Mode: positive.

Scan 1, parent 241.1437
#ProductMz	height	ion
67.055	97	C5H7+
79.055	121	C6H7+
81.070	249	C6H9+
91.054	117	C7H7+
93.070	184	C7H9+
95.086	111	C7H11+
97.065	114	C6H9O+
107.049	231	C7H7O+
107.086	80	C8H11+
109.065	78	C7H9O+
111.044	128	C6H7O2+
121.065	580	C8H9O+
121.101	113	C9H13+
131.086	99	C10H11+
135.117	125	C10H15+
141.070	76	C11H9+
145.101	245	C11H13+ loss of C2H8O4
149.133	84	C11H17+ loss of C2H4O4
159.117	405	C12H15+ loss of CH6O4
163.112	84	C11H15O+ loss of C2H6O3
167.143	98	C11H19O+ loss of C2H2O3
169.101	316	C13H13+ loss of H8O4
177.128	331	C12H17O+ loss of CH2O2 + H2O
187.112	593	C13H15O+ loss of 3 H2O
195.138	165	C12H19O2+ loss of CH2O2
205.123	928	C13H17O2+ loss of 2 H2O
223.133	354	C13H19O3+ loss of H2O
241.144	1000	C13H21O4+ (precursor)
Call: Ion formula C13H21O4+; adduct and structure open. Observed at 380 s.

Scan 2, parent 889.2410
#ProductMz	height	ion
71.050	33
85.029	63	C4H5O2+
97.029	234	C5H5O2+
147.044	545	C9H7O2+
149.023	22
159.081	85	C11H11O+
167.034	115	C8H7O4+
169.065	23
187.075	39
197.060	46	C13H9O2+
215.071	96	C13H11O3+
243.066	34
261.076	177	C14H13O5+
303.050	1000	C15H11O7+
Call: Ion formula C41H45O22+; adduct and structure open. Class: Flavonoids. Observed at 380 s.

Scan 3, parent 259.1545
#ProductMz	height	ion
67.055	75	C5H7+
79.055	81	C6H7+
81.070	174	C6H9+
91.054	99	C7H7+
93.070	81	C7H9+
95.086	96	C7H11+
97.065	84	C6H9O+
107.049	156	C7H7O+
107.086	66	C8H11+
111.044	81	C6H7O2+
121.065	508	C8H9O+
121.101	76	C9H13+
131.086	66	C10H11+
135.117	96	C10H15+
141.070	70	C11H9+
145.101	191	C11H13+
149.133	69	C11H17+
153.128	65	C10H17O+
159.117	373	C12H15+
163.112	74	C11H15O+ loss of C2H8O4
167.144	82	C11H19O+ loss of C2H4O4
169.102	247	C13H13+ loss of H10O5
177.128	292	C12H17O+ loss of CH6O4
187.112	451	C13H15O+ loss of H8O4
195.138	138	C12H19O2+ loss of CH2O2 + H2O
205.123	781	C13H17O2+ loss of 3 H2O
223.133	363	C13H19O3+ loss of 2 H2O
241.144	1000	C13H21O4+ loss of H2O
Call: Ion C13H23O5+, likely [M+H]+ of C13H22O5; structure open. Observed at 381 s.
Candidates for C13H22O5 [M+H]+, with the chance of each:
  O=C(O)CCCCCCCCC(=O)CCC(=O)O (in silico), p=0.12
  7-oxotridecanedioic acid, O=C(O)CCCCCC(=O)CCCCCC(=O)O, p=0.04
  not listed, p=0.84

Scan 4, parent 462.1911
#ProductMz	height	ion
67.055	115	C5H7+
76.022	566	C2H6NS+
84.045	130	C4H6NO+
96.045	155	C5H6NO+
109.101	190	C8H13+
116.017	300	C4H6NOS+
126.128	75	C8H16N+
130.050	115	C5H8NO3+
137.096	162	C9H13O+
142.032	104	C6H8NOS+
144.012	233	C5H6NO2S+
145.061	86	C5H9N2O3+
162.022	720	C5H8NO3S+
179.049	612
184.116	323	C10H18NS+
184.133	81	C10H18NO2+
194.100	224	C11H16NS+
196.115	78	C11H18NS+
212.111	272	C11H18NOS+
230.121	224	C11H20NO2S+
233.059	160
240.106	98	C12H18NO2S+
245.057	93
287.143	223	C13H23N2O3S+
297.127	1000	C14H21N2O3S+
315.138	577	C14H23N2O4S+
387.157	80
462.192	77	C19H32N3O8S+ (precursor)
Call: Ion C19H32N3O8S+, likely [M+H]+ of C19H31N3O8S; structure open. Class: Carboxylic acids and derivatives. Observed at 382 s.
Candidates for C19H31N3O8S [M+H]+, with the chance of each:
  CCCCCC(O)C=C(C=O)NC(CCC(=O)NC(CS)C(=O)NCC(=O)O)C(=O)O, p=0.19
  not listed, p=0.81

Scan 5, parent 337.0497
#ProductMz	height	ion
76.040	40	C2H6NO2+
91.887	23
121.011	50	C7H5S+
149.006	1000	C8H5OS+
150.014	25
189.025	51
190.032	618	C10H8NOS+
192.996	139	C9H5O3S+
216.012	51	C11H6NO2S+
218.027	157	C11H8NO2S+
219.059	23
234.022	521	C11H8NO3S+
236.037	27
247.055	34
262.017	70	C12H8NO4S+ loss of C2H5NO2
280.027	45	C12H10NO5S+ loss of C2H3NO
291.043	85	C13H11N2O4S+ loss of CH2O2
319.039	22
337.049	153	C14H13N2O6S+ (precursor)
Call: Ion C14H13N2O6S+, likely [M+H]+ of C14H12N2O6S; structure open. Class: Carboxylic acids and derivatives. Observed at 382 s.

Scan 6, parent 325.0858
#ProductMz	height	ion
69.034	28
85.029	230	C4H5O2+
91.039	22
97.028	48	C5H5O2+
109.029	20
109.065	23
127.039	67	C6H7O3+
135.081	23
145.050	79	C6H9O4+
163.039	29
178.032	59	C9H8NOS+
204.048	365	C11H10NOS+
222.059	1000	C11H12NO2S+
250.053	27
268.064	125	C12H14NO4S+ loss of C2H3NO
279.080	72	C13H15N2O3S+ loss of CH2O2
289.181	26
325.086	399	C14H17N2O5S+ (precursor)
Call: Ion C14H17N2O5S+, likely [M+H]+ of C14H16N2O5S; structure open. Observed at 383 s.

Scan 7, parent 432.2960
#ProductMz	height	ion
60.045	75	C2H6NO+
87.044	91	C4H7O2+
98.060	31
104.070	25
107.086	21
116.071	20
128.071	281	C6H10NO2+
146.081	1000	C6H12NO3+
159.117	23
246.171	180	C12H24NO4+
275.166	22
275.201	21
293.212	55
311.222	20
318.191	58	C15H28NO6+
432.296	210	C22H42NO7+ (precursor)
Call: Tentative composition C22H42NO7+. Observed at 384 s.

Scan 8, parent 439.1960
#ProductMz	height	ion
69.034	34
81.070	29
85.029	34
95.050	21
105.018	21
107.049	35
107.086	143	C8H11+
109.028	20
109.101	34
121.101	92	C9H13+
127.039	53	C6H7O3+
133.101	1000	C10H13+
135.081	67	C9H11O+
135.117	23
137.096	484	C9H13O+
147.118	30
149.096	23
149.133	103	C11H17+
163.149	39
173.133	60	C13H17+
175.039	25
191.143	558	C13H19O+
383.707	23
Call: Ion formula C22H31O9+; adduct and structure open. Observed at 385 s.

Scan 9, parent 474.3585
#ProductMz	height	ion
69.034	23
70.065	48	C4H8N+
84.081	64	C5H10N+
107.086	48	C8H11+
121.101	33
131.086	90	C10H11+
133.101	139	C10H13+
135.117	25
137.096	46	C9H13O+
140.107	43	C8H14NO+
145.101	33
147.117	63	C11H15+
149.096	155	C10H13O+
149.133	23
151.112	27
159.117	36
161.133	193	C12H17+
163.112	100	C11H15O+
173.133	45	C13H17+
191.143	157	C13H19O+
209.154	69	C13H21O2+
255.211	213	C19H27+
273.222	752	C19H29O+
385.311	233	C26H41O2+ loss of C3H7NO2
396.326	56	C27H42NO+ loss of C2H6O3
414.337	1000	C27H44NO2+ loss of C2H4O2
456.347	38
474.358	469	C29H48NO4+ (precursor)
Call: Ion formula C29H48NO4+; adduct and structure open. Class: Steroids and steroid derivatives. Observed at 387 s.

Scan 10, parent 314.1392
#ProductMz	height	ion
121.065	286	C8H9O+
145.029	251	C9H5O2+
177.055	1000	C10H9O3+
314.139	235	C18H20NO4+ (precursor)
Call: Ion formula C18H20NO4+; adduct and structure open. Class: Phenols. Observed at 387 s.

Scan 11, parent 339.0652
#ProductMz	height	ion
177.055	30
190.032	156	C10H8NOS+
236.038	1000	C11H10NO3S+
282.044	102	C12H12NO5S+ loss of C2H3NO
293.059	80	C13H13N2O4S+ loss of CH2O2
339.065	290	C14H15N2O6S+ (precursor)
Call: Ion C14H15N2O6S+, likely [M+H]+ of C14H14N2O6S; structure open. Class: Carboxylic acids and derivatives. Observed at 387 s.

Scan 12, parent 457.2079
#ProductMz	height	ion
57.034	42	C3H5O+
69.034	160	C4H5O+
73.029	176	C3H5O2+
85.029	302	C4H5O2+
86.096	45
95.086	66	C7H11+
97.029	194	C5H5O2+
107.086	179	C8H11+
109.029	41	C6H5O2+
109.065	49	C7H9O+
109.102	53	C8H13+
115.039	144	C5H7O3+
121.102	122	C9H13+
125.097	74	C8H13O+
127.039	157	C6H7O3+
133.101	726	C10H13+
135.081	84	C9H11O+
137.096	360	C9H13O+
145.050	183	C6H9O4+
149.096	46	C10H13O+
149.133	112	C11H17+
151.112	160	C10H15O+
163.061	46	C6H11O5+
163.149	76	C12H19+
173.133	143	C13H17+
191.143	1000	C13H19O+
209.154	434	C13H21O2+
411.196	46
Call: Ion C22H33O10+, likely [M+H]+ of C22H32O10; structure open. Class: Fatty Acyls. Observed at 387 s.
Candidates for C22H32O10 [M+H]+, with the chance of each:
  CC1=CC(=O)CC(C)(C)C1C=CC(C)OC1OC(COC(=O)CC(=O)O)C(O)C(O)C1O (in silico), p=0.19
  not listed, p=0.81

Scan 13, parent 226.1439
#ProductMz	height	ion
55.055	94	C4H7+
56.050	114	C3H6N+
67.055	165	C5H7+
69.070	115	C5H9+
79.054	220	C6H7+
80.050	1000	C5H6N+
81.070	184	C6H9+
91.054	162	C7H7+
92.049	176	C6H6N+
93.070	232	C7H9+
94.065	195	C6H8N+
95.086	205	C7H11+
96.045	140	C5H6NO+
106.065	177	C7H8N+
107.085	125	C8H11+
108.081	99	C7H10N+
114.957	110
117.070	104	C9H9+
117.980	149
120.081	131	C8H10N+
121.101	81	C9H13+
145.101	135	C11H13+ loss of CH7NO3
161.945	127
161.970	186
162.128	196	C11H16N+ loss of CH2O2 + H2O
190.123	97	C12H16NO+ loss of 2 H2O
208.134	88	C12H18NO2+ loss of H2O
226.144	257	C12H20NO3+ (precursor)
Call: Ion C12H20NO3+, likely [M+H]+ of C12H19NO3; structure open. Observed at 388 s.

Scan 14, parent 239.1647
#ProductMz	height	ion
55.055	230
67.055	370	C5H7+
69.070	536	C5H9+
71.049	317	C4H7O+
79.054	251	C6H7+
81.070	363	C6H9+
87.044	494	C4H7O2+
91.054	302	C7H7+
93.070	420	C7H9+
95.086	434	C7H11+
97.065	262	C6H9O+
99.044	377	C5H7O2+
105.070	387	C8H9+
107.085	223	C8H11+
109.101	414	C8H13+
115.039	230
119.086	1000	C9H11+
133.101	544	C10H13+
137.096	257	C9H13O+
147.081	228
147.117	215	C11H15+ loss of C3H8O3
161.133	444	C12H17+ loss of C2H6O3
175.148	838	C13H19+ loss of CH2O2 + H2O
185.132	215
193.159	384	C13H21O+ loss of CH2O2
203.143	415	C14H19O+ loss of 2 H2O
221.154	765	C14H21O2+ loss of H2O
239.164	507	C14H23O3+ (precursor)
Call: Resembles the [M+H-H2O]+ spectrum of 5-hydroxyculmorin (CC1(C)C(O)CCC2(C)C3C(O)CC2(C)C(O)C31, m/z 237.1849); the precursor differs by +O -CH2. That gives C14H23O3+. Treat the relationship as a lead only. Observed at 388 s.

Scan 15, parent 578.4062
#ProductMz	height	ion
61.029	44	C2H5O2+
70.066	121	C4H8N+
73.029	30	C3H5O2+
81.070	32	C6H9+
85.029	107	C4H5O2+
91.039	75	C3H7O3+
91.889	34
97.029	53	C5H5O2+
107.085	50	C8H11+
109.101	43	C8H13+
114.091	122	C6H12NO+
121.102	32	C9H13+
126.128	63	C8H16N+
131.086	31	C10H11+
133.101	36	C10H13+
145.050	29	C6H9O4+
145.102	51	C11H13+
147.117	118	C11H15+
159.118	73	C12H15+
161.133	255	C12H17+
173.132	54	C13H17+
185.132	37	C14H17+
255.211	379	C19H27+
273.221	53	C19H29O+
435.274	49	C25H39O6+
446.274	34
560.399	54
578.406	1000	C33H56NO7+ (precursor)
Call: Ion C33H56NO7+, likely [M+H]+ of C33H55NO7; structure open. Class: Steroids and steroid derivatives. Observed at 391 s.
Candidates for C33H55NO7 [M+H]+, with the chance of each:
  CC1CCC2(NC1)OC1CC3C4CCC5CC(OC6OC(CO)C(O)C(O)C6O)CCC5(C)C4CCC3(C)C1C2C, p=0.46
  not listed, p=0.54

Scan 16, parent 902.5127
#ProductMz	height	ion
57.034	70	C3H5O+
61.029	131	C2H5O2+
69.034	238	C4H5O+
70.066	290	C4H8N+
81.034	58	C5H5O+
85.029	1000	C4H5O2+
87.045	57	C4H7O2+
91.039	160	C3H7O3+
91.890	72
97.028	369	C5H5O2+
99.044	60	C5H7O2+
107.086	59	C8H11+
109.029	104	C6H5O2+
109.101	69	C8H13+
114.092	179	C6H12NO+
124.112	164	C8H14N+
126.128	138	C8H16N+
127.039	383	C6H7O3+
145.050	326	C6H9O4+
145.101	94	C11H13+
147.117	140	C11H15+
159.117	93	C12H15+
161.133	358	C12H17+
163.060	54	C6H11O5+
173.133	70	C13H17+
255.211	424	C19H27+
273.221	119	C19H29O+
287.056	68	C15H11O6+
Call: Ion C45H76NO17+, likely [M+H]+ of C45H75NO17; structure open. Observed at 392 s.
Candidates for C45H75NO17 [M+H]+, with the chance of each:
  CC1CCC2(NC1)OC1CC3C4CCC5CC(OC6OC(CO)C(OC7OC(CO)C(O)C(O)C7OC7OC(CO)C(O)C(O)C7O)C(O)C6O)CCC5(C)C4CCC3(C)C1C2C, p=0.27
  CC1CCC2(NC1)OC1CC3C4CCC5CC(OC6OC(CO)C(O)C(OC7OC(CO)C(O)C(O)C7O)C6OC6OC(CO)C(O)C(O)C6O)CCC5(C)C4CCC3(C)C1C2C (in silico), p=0.05
  not listed, p=0.68

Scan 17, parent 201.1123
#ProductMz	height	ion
55.018	34	C3H3O+
67.055	119	C5H7+
69.034	142	C4H5O+
71.050	42	C4H7O+
79.055	30	C6H7+
81.070	36	C6H9+
91.054	68	C7H7+
93.070	209	C7H9+
95.086	893	C7H11+
99.044	70	C5H7O2+
105.070	32	C8H9+ loss of C2H8O4
109.101	420	C8H13+ loss of C2H4O4
113.060	45
119.086	354	C9H11+ loss of CH6O4
128.951	126
129.953	67
135.946	40
137.096	1000	C9H13O+ loss of CH2O2 + H2O
145.101	51
146.962	33
147.080	38	C10H11O+ loss of 3 H2O
147.963	31
155.107	152	C9H15O2+ loss of CH2O2
159.117	30
159.963	44
165.091	247	C10H13O2+ loss of 2 H2O
177.957	34
183.102	44	C10H15O3+ loss of H2O
Call: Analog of Azelaic acid (O=C(O)CCCCCCCC(=O)O); mass difference +12.0000, +C. Formula C10H16O4, [M+H]+. The link is tentative. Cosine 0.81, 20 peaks. Observed at 392 s.

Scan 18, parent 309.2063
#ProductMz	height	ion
57.034	243	C3H5O+
67.055	454	C5H7+
79.055	692	C6H7+
81.034	194	C5H5O+
81.070	423	C6H9+
91.054	264	C7H7+
93.070	890	C7H9+
95.049	296	C6H7O+
95.086	301	C7H11+
97.101	397	C7H13+
99.081	277	C6H11O+
107.086	304	C8H11+
109.065	318	C7H9O+
109.101	282	C8H13+
113.060	999	C6H9O2+
119.086	235	C9H11+
121.101	423	C9H13+
123.080	264	C8H11O+
125.096	472	C8H13O+
131.086	213	C10H11+
135.081	231	C9H11O+
137.096	233	C9H13O+
147.044	909
189.112	243
217.159	207
273.185	485
291.196	1000	C18H27O3+ loss of H2O
309.206	338	C18H29O4+ (precursor)
Call: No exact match. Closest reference: FA 18:3;O2 ([M+H-H2O]+ 293.2111), shifted by +15.9949 (+O). Ion formula C18H29O4+. Treat the relationship as a lead only. Observed at 393 s.

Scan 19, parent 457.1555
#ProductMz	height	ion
50.902	47
57.034	216	C3H5O+
61.029	108	C2H5O2+
69.034	244	C4H5O+
69.053	58
73.029	695	C3H5O2+
85.029	1000	C4H5O2+
87.044	100	C4H7O2+
97.029	729	C5H5O2+
107.086	69	C8H11+
115.039	550	C5H7O3+
127.039	442	C6H7O3+
133.050	110	C5H9O4+
133.101	171	C10H13+
137.096	105	C9H13O+
145.050	766	C6H9O4+
151.112	79	C10H15O+
163.060	112	C6H11O5+
173.133	104	C13H17+
191.143	283	C13H19O+
209.154	206	C13H21O2+
241.070	76	C11H13O6+
288.953	68
292.017	69
412.850	93
Call: Ion formula C17H29O14+; adduct and structure open. Observed at 394 s.

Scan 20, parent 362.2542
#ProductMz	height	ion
57.034	204	C3H5O+
67.055	397	C5H7+
69.070	1000	C5H9+
79.055	394	C6H7+
81.070	288	C6H9+
83.049	500	C5H7O+
93.070	490	C7H9+
95.086	313	C7H11+
97.065	369	C6H9O+
97.101	362	C7H13+
107.086	215	C8H11+
109.065	173	C7H9O+
109.101	376	C8H13+
119.086	199	C9H11+
121.101	267	C9H13+
123.081	216	C8H11O+
125.096	319	C8H13O+
131.086	150	C10H11+
137.096	577	C9H13O+
145.101	142	C11H13+
155.107	177	C9H15O2+
159.117	167	C12H15+
173.118	253	C9H17O3+
189.112	265	C9H17O4+
223.133	621
273.185	224	C18H25O2+ loss of H11NO4
291.195	574	C18H27O3+ loss of H9NO3
309.207	281	C18H29O4+ loss of 2 H2O + NH3
Call: Ion C18H36NO6+, likely [M+NH4]+ of C18H32O6; structure open. Observed at 395 s.
Candidates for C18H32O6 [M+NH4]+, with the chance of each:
  delta14-9-PhytoF, CCC(O)C=CC(O)C1CC(O)C(CCCCCCCC(=O)O)O1, p=0.05
  delta10-13-PhytoF, CCC1OC(C(O)C=CC(O)CCCCCCCC(=O)O)CC1O, p=0.04
  delta14-10-PhytoF, CCC(O)C=CC1OC(C(O)CCCCCCCC(=O)O)CC1O, p=0.04
  FA 18:2+4O, CCC(O)C1CC(O)C(C=CC(O)CCCCCCCC(=O)O)O1, p=0.03
  not listed, p=0.84

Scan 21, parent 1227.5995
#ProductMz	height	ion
57.034	42	C3H5O+
61.029	93	C2H5O2+
69.034	112	C4H5O+
69.070	69	C5H9+
71.050	24
73.029	37
81.034	36
85.029	1000	C4H5O2+
91.039	163	C3H7O3+
97.029	347	C5H5O2+
97.065	24
99.044	64	C5H7O2+
109.028	71	C6H5O2+
109.065	147	C7H9O+
115.076	101	C6H11O2+
127.039	407	C6H7O3+
133.101	26
145.050	474	C6H9O4+
145.101	29
147.117	35
159.117	42	C12H15+
161.133	118	C12H17+
163.060	217	C6H11O5+
167.106	111	C10H15O2+
255.211	381	C19H27+
273.222	505	C19H29O+
325.114	49	C12H21O10+
417.336	127	C27H45O3+
Call: Ion formula C57H95O28+; adduct and structure open. Class: Steroids and steroid derivatives. Observed at 396 s.

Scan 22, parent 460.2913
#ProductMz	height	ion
56.050	30
69.070	23	C5H9+
81.070	40	C6H9+
84.045	609	C4H6NO+
85.028	108	C4H5O2+
86.096	21
91.039	21
91.891	38
97.029	28
102.055	849	C4H8NO2+
107.086	40	C8H11+
119.086	33
121.101	42	C9H13+
130.050	562	C5H8NO3+
137.096	24
148.061	1000	C5H10NO4+
151.112	24
155.107	22	C9H15O2+
161.133	24
231.211	25
277.217	166	C18H29O2+
295.228	50	C18H31O3+
313.141	23
416.351	28
424.270	21	C23H38NO6+ loss of 2 H2O
442.283	88
Call: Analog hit: 3-hydroxyhexadecanoyl glutamic acid | CCCCCCCCCCCCCC(O)CC(=O)NC(CCC(=O)O)C(=O)O | [M+H]+ | delta +58.0055 | +C2H2O2. That gives C23H41NO8 ([M+H]+). Treat the relationship as a lead only. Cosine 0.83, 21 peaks. Observed at 397 s.

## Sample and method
Mass spectrometer: Q Exactive
Method: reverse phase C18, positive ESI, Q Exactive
Extract: methanol-water 1:1
Material: Tomato
Data set: Burger ingredients common human diet
